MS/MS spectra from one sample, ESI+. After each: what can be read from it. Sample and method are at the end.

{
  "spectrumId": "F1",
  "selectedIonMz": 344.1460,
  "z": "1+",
  "data": [[177.052, 100, "C10H9O3+"], [145.026, 53], [151.074, 19, "C9H11O2+"], [178.056, 15], [117.032, 11, "C8H5O+"], [146.029, 8], [177.110, 4], [169.086, 4], [89.037, 4], [119.047, 4], [60.044, 4], [149.060, 4], [152.074, 3], [194.075, 3], [145.078, 2]]
}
C19H21NO5, seen as [M+H]+. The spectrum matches n-feruloyl-3-methoxytyramine, COc1cc(C=CC(O)=NCCc2ccc(O)c(OC)c2)ccc1O (MSI level 2). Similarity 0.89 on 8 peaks. It comes off at 1419 s.

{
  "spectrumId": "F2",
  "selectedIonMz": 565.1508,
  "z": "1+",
  "data": [[469.108, 100, "C24H21O10+ loss of C2H8O4"], [511.117, 89, "C26H23O11+ loss of 3 H2O"], [397.085, 61], [445.108, 57, "C22H21O10+"], [481.103, 53], [427.099, 52, "C22H19O9+"], [379.078, 50], [547.141, 44, "C26H27O13+ loss of H2O"], [529.126, 43], [409.087, 39], [428.105, 37, "C22H20O9+•"], [493.111, 35, "C26H21O10+ loss of H8O4"], [499.123, 35], [457.109, 33, "C23H21O10+"], [451.098, 32, "C24H19O9+"], [439.095, 32], [421.087, 31, "C23H17O8+"], [398.093, 29], [457.082, 27], [349.064, 25], [475.100, 24, "C26H19O9+ loss of H10O5"], [325.069, 24, "C18H13O6+"]]
}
[M+H]+ of C26H28O14: Isoschaftoside, O=c1cc(-c2ccc(O)cc2)oc2c(C3OC(CO)C(O)C(O)C3O)c(O)c(C3OCC(O)C(O)C3O)c(O)c12, or an isomer much like it. It comes off at 1269 s.

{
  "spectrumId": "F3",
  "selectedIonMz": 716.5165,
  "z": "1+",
  "data": [[575.499, 100, "C37H67O4+"], [576.502, 32], [577.506, 14], [346.161, 2], [575.602, 2], [403.242, 2], [137.093, 2], [137.129, 2], [549.257, 2], [176.025, 2], [247.236, 2], [271.110, 2], [463.293, 2], [123.079, 2], [321.276, 2], [95.083, 2], [492.261, 2], [97.064, 2], [391.235, 2], [549.506, 2]]
}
Lipid: PE 34:2 (C39H74NO8P, [M+H]+). It comes off at 1742 s.

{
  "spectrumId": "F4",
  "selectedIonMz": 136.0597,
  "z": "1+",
  "data": [[136.061, 100, "C4H10NO4+ precursor"], [119.033, 98, "C4H7O4+ loss of NH3"], [94.039, 15], [68.997, 14, "C3HO2+ loss of CH9NO2"], [55.028, 8], [93.052, 8], [81.936, 8], [68.025, 8], [79.988, 8], [56.012, 8, "C2H2NO+ loss of C2H8O3"], [65.039, 8], [113.007, 8], [111.026, 8], [55.016, 7], [92.981, 7], [119.162, 7], [91.000, 7], [67.016, 7], [68.981, 5], [119.080, 4], [56.961, 4]]
}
Composition C4H10NO4+; not identified further. It comes off at 124 s.

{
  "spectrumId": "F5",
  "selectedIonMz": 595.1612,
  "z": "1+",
  "data": [[577.151, 100, "C27H29O14+ loss of H2O"], [529.127, 60, "C26H25O12+ loss of CH6O3"], [409.084, 50], [457.109, 33, "C23H21O10+"], [427.099, 31, "C22H19O9+"], [481.106, 29, "C25H21O10+"], [559.134, 27], [560.140, 27], [439.101, 26], [523.118, 26, "C27H23O11+ loss of H8O4"], [530.130, 24], [511.113, 22], [487.117, 20, "C24H23O11+"], [595.163, 19, "C27H31O15+ precursor"], [475.124, 18], [499.120, 18, "C25H23O11+ loss of C2H8O4"], [428.106, 17, "C22H20O9+•"], [577.287, 15], [482.109, 15], [355.077, 14, "C19H15O7+"], [577.113, 14], [578.160, 14, "C27H30O14+•"]]
}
Composition C27H31O15+; not identified further. It comes off at 1280 s.

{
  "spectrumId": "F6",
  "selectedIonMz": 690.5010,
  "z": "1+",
  "data": [[549.483, 100, "C35H65O4+"], [57.069, 86, "C4H9+"], [81.068, 77, "C6H9+"], [97.099, 71], [71.085, 49, "C5H11+"], [85.101, 47, "C6H13+"], [109.099, 46, "C8H13+"], [123.115, 43], [83.085, 42, "C6H11+"], [149.128, 39], [280.258, 38], [95.084, 37, "C7H11+"], [550.483, 36], [69.069, 32, "C5H9+"], [125.130, 32, "C9H17+"], [137.131, 32, "C10H17+"], [67.053, 30, "C5H7+"], [237.216, 29], [551.488, 24], [125.096, 21], [311.252, 18], [151.145, 15]]
}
phosphatidylethanolamine; PE 32:1; C37H72NO8P; [M+H]+. It comes off at 2166 s.

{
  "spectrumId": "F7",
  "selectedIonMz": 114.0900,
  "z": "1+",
  "data": [[55.054, 100, "C4H7+ loss of C2H5NO"], [96.079, 33, "C6H10N+ loss of H2O"], [79.057, 33], [114.092, 32], [67.053, 26, "C5H7+ loss of CH5NO"], [82.040, 25], [57.032, 22, "C3H5O+ loss of C3H7N"], [108.098, 11], [79.093, 5]]
}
C6H12NO+; most likely C6H11NO as [M+H]+. No structure assigned. It comes off at 1725 s.
Structure candidates for C6H11NO [M+H]+, most likely first: Caprolactam, OC1=NCCCCC1, p=26%; 5,5-dimethyl-4,6-dihydrooxazine, CC1(C)CC=NOC1, p=3%; something else, p=71%

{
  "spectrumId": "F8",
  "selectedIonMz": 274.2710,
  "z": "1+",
  "data": [[70.064, 100], [57.070, 73, "C4H9+"], [58.066, 50], [67.053, 48, "C5H7+"], [70.100, 6], [209.254, 5], [58.087, 4]]
}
Composition C16H36NO2+; not identified further. It comes off at 1740 s.

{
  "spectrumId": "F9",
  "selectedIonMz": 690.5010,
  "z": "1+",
  "data": [[549.486, 100, "C35H65O4+"], [69.068, 99, "C5H9+"], [57.068, 89], [95.083, 82], [97.100, 76, "C7H13+"], [123.115, 74], [239.235, 61, "C16H31O+"], [550.485, 55], [121.099, 54, "C9H13+"], [282.276, 50, "C18H36NO+"], [85.101, 50, "C6H13+"], [109.101, 45, "C8H13+"], [136.117, 37], [237.217, 36], [313.270, 35, "C19H37O3+"], [67.052, 33], [551.491, 30], [79.054, 28, "C6H7+"], [359.217, 26], [420.238, 26], [163.145, 26], [55.054, 26, "C4H7+"]]
}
PE 32:1, C37H72NO8P, [M+H]+; phosphatidylethanolamine by its class-specific fragments. Sum composition; the individual chains are not resolved. It comes off at 1729 s.

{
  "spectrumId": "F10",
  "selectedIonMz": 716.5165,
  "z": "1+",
  "data": [[575.499, 100, "C37H67O4+"], [576.501, 49], [135.116, 46, "C10H15+"], [121.100, 40, "C9H13+"], [83.083, 37], [95.084, 34, "C7H11+"], [181.082, 24], [93.069, 24, "C7H9+"], [137.130, 23], [69.068, 23], [149.130, 20], [265.250, 19, "C18H33O+"], [111.114, 19], [280.258, 18], [165.160, 18], [308.288, 18], [97.099, 17], [111.079, 16, "C7H11O+"], [220.212, 16], [123.116, 13, "C9H15+"], [238.221, 13], [85.102, 12]]
}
PE 34:2, C39H74NO8P, [M+H]+; phosphatidylethanolamine by its class-specific fragments. It comes off at 1781 s.

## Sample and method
Sample origin: Brachypodium distachyon
Mass spectrometer: 6520 Quadrupole Time-of-Flight LC/MS
Strain: Bd21 and SBW25
Material: plant growth solution
Data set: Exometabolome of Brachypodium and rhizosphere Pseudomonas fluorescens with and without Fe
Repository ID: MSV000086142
